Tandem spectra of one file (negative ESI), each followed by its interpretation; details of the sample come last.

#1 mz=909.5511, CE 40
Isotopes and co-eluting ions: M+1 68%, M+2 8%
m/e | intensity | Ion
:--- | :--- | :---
78.9578 | 0.61 | 
96.9685 | 0.16 | H2O4P-
152.9946 | 0.13 | 
216.7606 | 0.08 | 
241.0119 | 0.39 | C6H10O8P-
253.0652 | 0.08 | 
301.7762 | 0.28 | 
303.2319 | 0.13 | C20H31O2-
307.2655 | 0.26 | 
398.1311 | 0.08 | C29H18O2-•
861.5011 | 0.08 | 
909.5489 | 1.00 | C49H82O13P- (precursor)
Which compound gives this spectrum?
[M-H]- of PI 20:2_20:4, C49H83O13P (rule-based lipid annotation). Observed at 4.5 min.

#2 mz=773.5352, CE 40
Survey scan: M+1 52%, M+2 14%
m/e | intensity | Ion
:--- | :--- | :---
78.9582 | 0.04 | 
152.9957 | 0.04 | 
253.2166 | 0.02 | 
281.2486 | 1.00 | C18H33O2-
773.5352 | 0.14 | C42H78O10P- (precursor)
Annotation?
phosphatidylglycerol (or its isomer BMP); PG 18:1_18:1; C42H79O10P; [M-H]-. Chain lengths come from the fragments; sn-positions and double-bond positions are open. Observed at 4.5 min.

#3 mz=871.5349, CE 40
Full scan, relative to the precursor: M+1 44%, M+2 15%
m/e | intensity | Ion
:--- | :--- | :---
61.9222 | 0.10 | 
78.9577 | 0.96 | 
96.9684 | 0.24 | 
128.1262 | 0.11 | 
152.9946 | 0.19 | 
223.0008 | 0.15 | C6H8O7P-
241.0118 | 0.44 | C6H10O8P-
274.7168 | 0.12 | 
281.0428 | 0.11 | C9H14O8P-
281.2489 | 0.62 | C18H33O2-
291.2336 | 0.27 | 
301.8065 | 0.40 | 
733.8387 | 0.10 | 
871.5367 | 1.00 | C46H80O13P- (precursor)
What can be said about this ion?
Level 3: PI 18:1_19:3 | C46H81O13P | [M-H]-. Observed at 4.5 min.

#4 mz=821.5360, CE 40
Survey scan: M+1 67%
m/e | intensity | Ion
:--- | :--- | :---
78.9579 | 0.53 | 
152.9953 | 0.23 | C3H6O5P-
214.8381 | 0.16 | 
279.8963 | 0.19 | 
281.2485 | 0.55 | C18H33O2-
283.2666 | 0.34 | 
301.7779 | 0.28 | 
327.2331 | 0.55 | C22H31O2-
329.2502 | 0.30 | 
522.2436 | 0.17 | 
540.8410 | 0.17 | 
821.5250 | 1.00 | C46H78O10P- (precursor)
Identity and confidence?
Head-group and chain ions give phosphatidylglycerol (or its isomer BMP): PG 18:1_22:5, C46H79O10P, [M-H]-. Observed at 4.5 min.

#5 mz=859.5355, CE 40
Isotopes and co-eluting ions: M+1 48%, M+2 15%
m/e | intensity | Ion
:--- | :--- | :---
78.9578 | 0.78 | 
96.9683 | 0.18 | 
152.9947 | 0.21 | C3H6O5P-
223.0011 | 0.09 | C6H8O7P-
241.0116 | 0.36 | C6H10O8P-
253.2171 | 0.03 | C16H29O2-
255.2329 | 0.44 | C16H31O2-
259.0227 | 0.04 | C6H12O9P-
279.2328 | 0.24 | C18H31O2-
281.2488 | 0.25 | C18H33O2-
301.7757 | 0.06 | 
305.2484 | 0.28 | C20H33O2-
307.2649 | 0.02 | 
389.3237 | 0.02 | 
391.2235 | 0.05 | 
417.2404 | 0.03 | C21H38O6P-
553.2783 | 0.05 | C25H46O11P-
859.5345 | 1.00 | C45H80O13P- (precursor)
What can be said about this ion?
Lipid: PI 36:3 (C45H81O13P, [M-H]-). Sum composition; the individual chains are not resolved. Observed at 4.5 min.

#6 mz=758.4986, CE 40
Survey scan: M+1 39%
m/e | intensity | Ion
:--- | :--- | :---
70.0795 | 0.02 | 
78.9579 | 1.00 | 
96.9681 | 0.12 | 
152.9947 | 0.85 | C3H6O5P-
251.2015 | 0.09 | C16H27O2-
253.2174 | 0.36 | C16H29O2-
255.2329 | 0.37 | C16H31O2-
279.2324 | 0.09 | C18H31O2-
281.2484 | 0.92 | C18H33O2-
281.2833 | 0.05 | 
283.2639 | 0.29 | C18H35O2-
301.7852 | 0.07 | 
387.1945 | 0.04 | 
389.2097 | 0.10 | C19H34O6P-
391.2255 | 0.14 | C19H36O6P-
415.2218 | 0.03 | 
417.2417 | 0.34 | C21H38O6P-
419.2563 | 0.15 | C21H40O6P-
435.2518 | 0.12 | C21H40O7P-
437.2684 | 0.06 | 
671.4658 | 0.91 | C37H68O8P- loss of C3H5NO2
758.4946 | 0.15 | C40H73NO10P- (precursor)
What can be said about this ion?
[M-H]- of PS 16:1_18:1, C40H74NO10P (rule-based lipid annotation). Observed at 4.5 min.

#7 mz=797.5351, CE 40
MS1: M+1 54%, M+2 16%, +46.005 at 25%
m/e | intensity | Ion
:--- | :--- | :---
59.0126 | 0.06 | 
78.9579 | 0.06 | 
109.0725 | 0.02 | 
128.0053 | 0.02 | 
152.9942 | 0.06 | 
279.2322 | 0.11 | C18H31O2-
281.2484 | 1.00 | C18H33O2-
301.7979 | 0.03 | 
305.2486 | 0.85 | C20H33O2-
307.2643 | 0.07 | C20H35O2-
414.3527 | 0.03 | 
591.8511 | 0.03 | 
620.2231 | 0.04 | 
630.3713 | 0.03 | 
797.5358 | 0.45 | C44H78O10P- (precursor)
Annotation?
Head-group and chain ions give phosphatidylglycerol (or its isomer BMP): PG 18:1_20:3, C44H79O10P, [M-H]-. Chain lengths come from the fragments; sn-positions and double-bond positions are open. Observed at 4.5 min.

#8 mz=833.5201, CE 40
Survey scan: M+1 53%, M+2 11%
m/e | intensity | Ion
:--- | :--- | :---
62.0743 | 0.03 | 
78.9578 | 0.81 | 
96.9685 | 0.24 | H2O4P-
99.0498 | 0.03 | 
141.0566 | 0.03 | 
152.9947 | 0.26 | C3H6O5P-
223.0011 | 0.08 | C6H8O7P-
241.0116 | 0.38 | C6H10O8P-
255.2326 | 0.69 | C16H31O2-
261.2231 | 0.04 | 
279.2326 | 0.66 | C18H31O2-
301.7787 | 0.10 | 
340.7335 | 0.03 | 
362.1171 | 0.02 | 
391.2271 | 0.10 | C26H31O3-
486.8739 | 0.03 | 
493.3575 | 0.03 | 
553.2844 | 0.07 | 
833.5197 | 1.00 | C43H78O13P- (precursor)
Identity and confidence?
Level 3: PI 16:0_18:2 | C43H79O13P | [M-H]-. Observed at 4.5 min.

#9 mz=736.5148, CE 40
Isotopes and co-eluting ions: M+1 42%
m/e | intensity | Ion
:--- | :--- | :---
59.0125 | 0.22 | 
78.9578 | 0.07 | 
168.0431 | 0.04 | 
199.1691 | 0.07 | C12H23O2-
227.2013 | 1.00 | C14H27O2-
255.2321 | 0.08 | C16H31O2-
301.7756 | 0.05 | 
301.8169 | 0.03 | 
452.2746 | 0.03 | 
662.4772 | 0.45 | C35H69NO8P- loss of C3H6O2
Which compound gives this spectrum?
Level 3: PC 14:0_14:0 | C36H72NO8P | [M+CH3COO]-. The spectrum gives chain length, not branching or attachment site. Observed at 4.5 min.

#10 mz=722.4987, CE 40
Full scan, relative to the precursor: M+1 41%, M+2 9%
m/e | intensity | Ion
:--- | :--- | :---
52.9803 | 0.02 | 
78.9578 | 0.07 | 
199.1695 | 0.06 | C12H23O2-
227.2014 | 1.00 | C14H27O2-
255.2332 | 0.11 | C16H31O2-
301.7952 | 0.13 | 
306.0684 | 0.03 | 
340.2448 | 0.03 | 
475.4191 | 0.03 | 
638.9750 | 0.03 | 
662.4771 | 0.46 | C35H69NO8P- loss of C2H4O2
694.3195 | 0.03 | 
Identity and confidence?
Lipid: PC 14:0_14:0 (C36H72NO8P, [M+HCOO]-). Observed at 4.5 min.

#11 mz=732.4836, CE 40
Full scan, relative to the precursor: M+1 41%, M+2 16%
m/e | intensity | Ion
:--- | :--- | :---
62.0411 | 0.05 | 
78.9579 | 0.76 | 
127.1077 | 0.05 | 
129.1111 | 0.05 | 
152.9948 | 0.69 | C3H6O5P-
253.2171 | 0.28 | C16H29O2-
255.2330 | 1.00 | C16H31O2-
283.2653 | 0.11 | 
301.7771 | 0.20 | 
301.8190 | 0.10 | 
390.2220 | 0.05 | C29H28N-
391.2259 | 0.31 | 
409.2376 | 0.14 | C22H36NO4P-•
645.4515 | 0.58 | 
732.4851 | 0.08 | C38H71NO10P- (precursor)
Best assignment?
[M-H]- of PS 16:0_16:1, C38H72NO10P (rule-based lipid annotation). Observed at 4.6 min.

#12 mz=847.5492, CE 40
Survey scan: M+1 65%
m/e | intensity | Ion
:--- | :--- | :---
78.9578 | 0.45 | 
96.9682 | 0.06 | 
152.9946 | 0.19 | C3H6O5P-
161.0875 | 0.04 | 
223.0000 | 0.06 | C6H8O7P-
241.0119 | 0.16 | C6H10O8P-
267.2324 | 0.22 | C17H31O2-
281.2484 | 0.22 | C18H33O2-
281.7860 | 0.05 | 
283.2430 | 0.14 | C21H31-
295.2626 | 0.08 | 
301.7911 | 0.23 | 
307.2666 | 0.06 | 
309.2801 | 1.00 | C20H37O2-
320.1637 | 0.05 | 
327.2335 | 0.43 | C22H31O2-
329.2489 | 0.07 | C22H33O2-
440.0442 | 0.05 | 
847.5447 | 0.63 | C48H80O10P- (precursor)
Which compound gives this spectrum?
Level 3: PG 20:1_22:6 | C48H81O10P | [M-H]-. Observed at 4.6 min.

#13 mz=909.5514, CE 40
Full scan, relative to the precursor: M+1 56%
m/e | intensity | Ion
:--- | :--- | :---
78.9578 | 0.60 | 
96.9687 | 0.13 | H2O4P-
152.9949 | 0.17 | C3H6O5P-
241.0115 | 0.33 | C6H10O8P-
281.2480 | 0.38 | C18H33O2-
285.2600 | 0.05 | 
301.7786 | 0.11 | 
329.2477 | 0.11 | C22H33O2-
331.1552 | 0.06 | C19H23O5-
567.5521 | 0.07 | 
909.5522 | 1.00 | C49H82O13P- (precursor)
What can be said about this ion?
PI 18:1_22:5, C49H83O13P, [M-H]-; phosphatidylinositol by its class-specific fragments. Double-bond positions are not determined. Observed at 4.6 min.

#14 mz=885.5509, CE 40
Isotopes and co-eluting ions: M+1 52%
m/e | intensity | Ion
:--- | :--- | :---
78.9578 | 0.81 | 
96.9683 | 0.17 | 
134.9846 | 0.02 | 
152.9948 | 0.18 | C3H6O5P-
182.8928 | 0.02 | 
223.0005 | 0.08 | C6H8O7P-
241.0112 | 0.34 | C6H10O8P-
279.2344 | 0.03 | 
281.2482 | 0.55 | C18H33O2-
301.7800 | 0.04 | 
301.8128 | 0.02 | 
305.2483 | 0.36 | C20H33O2-
307.2651 | 0.02 | 
417.2379 | 0.07 | 
579.2910 | 0.08 | C27H48O11P-
870.2701 | 0.02 | 
885.5491 | 1.00 | C47H82O13P- (precursor)
Best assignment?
Fragments are those of a phosphatidylinositol. Mass fits PI 18:1_20:3, C47H83O13P, as [M-H]-. Chain lengths come from the fragments; sn-positions and double-bond positions are open. Observed at 4.6 min.

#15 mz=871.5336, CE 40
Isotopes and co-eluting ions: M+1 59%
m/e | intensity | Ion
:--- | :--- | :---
78.9577 | 1.00 | 
96.9684 | 0.15 | 
152.9951 | 0.26 | C3H6O5P-
241.0119 | 0.46 | C6H10O8P-
269.2489 | 0.33 | C17H33O2-
281.2500 | 0.13 | 
301.7746 | 0.30 | 
303.2332 | 0.19 | C20H31O2-
522.5281 | 0.13 | 
567.2858 | 0.13 | 
707.1868 | 0.12 | 
814.2781 | 0.12 | 
871.5447 | 0.91 | 
What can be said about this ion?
PI 17:0_20:4, C46H81O13P, [M-H]-; phosphatidylinositol by its class-specific fragments. Observed at 4.6 min.

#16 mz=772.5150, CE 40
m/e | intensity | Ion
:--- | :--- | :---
53.9228 | 0.14 | 
78.9578 | 0.87 | 
84.9762 | 0.14 | 
147.0372 | 0.14 | 
152.9949 | 0.63 | C3H6O5P-
156.0468 | 0.19 | 
178.2096 | 0.16 | 
194.2135 | 0.15 | 
198.8009 | 0.17 | 
219.2100 | 0.15 | 
251.1997 | 0.29 | 
253.2174 | 0.52 | C16H29O2-
267.2331 | 0.40 | C17H31O2-
281.2480 | 1.00 | C18H33O2-
295.2646 | 0.25 | C19H35O2-
685.4805 | 0.54 | C38H70O8P- loss of C3H5NO2
772.5165 | 0.25 | C41H75NO10P- (precursor)
Identity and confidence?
Level 3: PS 35:2 | C41H76NO10P | [M-H]-. Sum composition; the individual chains are not resolved. Observed at 4.6 min.

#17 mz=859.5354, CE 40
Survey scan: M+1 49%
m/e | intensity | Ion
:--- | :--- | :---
63.0302 | 0.02 | 
78.9578 | 0.86 | 
96.9684 | 0.19 | 
152.9947 | 0.22 | C3H6O5P-
223.0009 | 0.07 | C6H8O7P-
241.0112 | 0.34 | C6H10O8P-
255.2337 | 0.04 | 
259.0236 | 0.04 | C13H7O6-
279.2329 | 0.54 | C18H31O2-
281.2484 | 0.60 | C18H33O2-
297.0387 | 0.04 | 
301.8098 | 0.03 | 
305.2492 | 0.03 | 
370.2006 | 0.02 | 
417.2424 | 0.10 | C28H33O3-
579.2958 | 0.07 | 
829.1181 | 0.02 | 
859.5352 | 1.00 | C45H80O13P- (precursor)
Best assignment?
Head-group and chain ions give phosphatidylinositol: PI 18:1_18:2, C45H81O13P, [M-H]-. Observed at 4.6 min.

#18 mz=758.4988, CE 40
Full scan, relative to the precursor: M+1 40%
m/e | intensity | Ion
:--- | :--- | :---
78.9578 | 1.00 | 
96.9687 | 0.09 | H2O4P-
100.9921 | 0.05 | 
135.8922 | 0.07 | 
152.9949 | 0.84 | C3H6O5P-
251.2000 | 0.06 | 
253.2168 | 0.35 | C16H29O2-
255.2333 | 0.41 | C16H31O2-
268.8701 | 0.06 | 
279.2346 | 0.12 | 
281.2486 | 0.82 | C18H33O2-
283.2644 | 0.18 | C18H35O2-
301.7867 | 0.30 | 
389.2095 | 0.13 | C19H34O6P-
391.2265 | 0.11 | C26H31O3-
409.2327 | 0.07 | 
417.2403 | 0.39 | C21H38O6P-
419.2565 | 0.11 | C21H40O6P-
435.2498 | 0.13 | C21H40O7P-
473.3991 | 0.07 | C31H53O3-
623.8928 | 0.07 | 
671.4679 | 0.82 | 
758.4960 | 0.14 | C40H73NO10P- (precursor)
Annotation?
Level 3: PS 16:1_18:1 | C40H74NO10P | [M-H]-. Observed at 4.6 min.

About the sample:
Organism: Homo sapiens; Rickettsia parkeri
Instrument: Thermo Q Exactive HF hybrid Orbitrap
Study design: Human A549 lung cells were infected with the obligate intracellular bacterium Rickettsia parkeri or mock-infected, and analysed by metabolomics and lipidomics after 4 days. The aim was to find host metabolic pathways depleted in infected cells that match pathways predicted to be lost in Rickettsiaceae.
Treatment: Rickettsia parkeri infection
Time: 4 days
Material: A549 cells
Strain: A549
Dataset: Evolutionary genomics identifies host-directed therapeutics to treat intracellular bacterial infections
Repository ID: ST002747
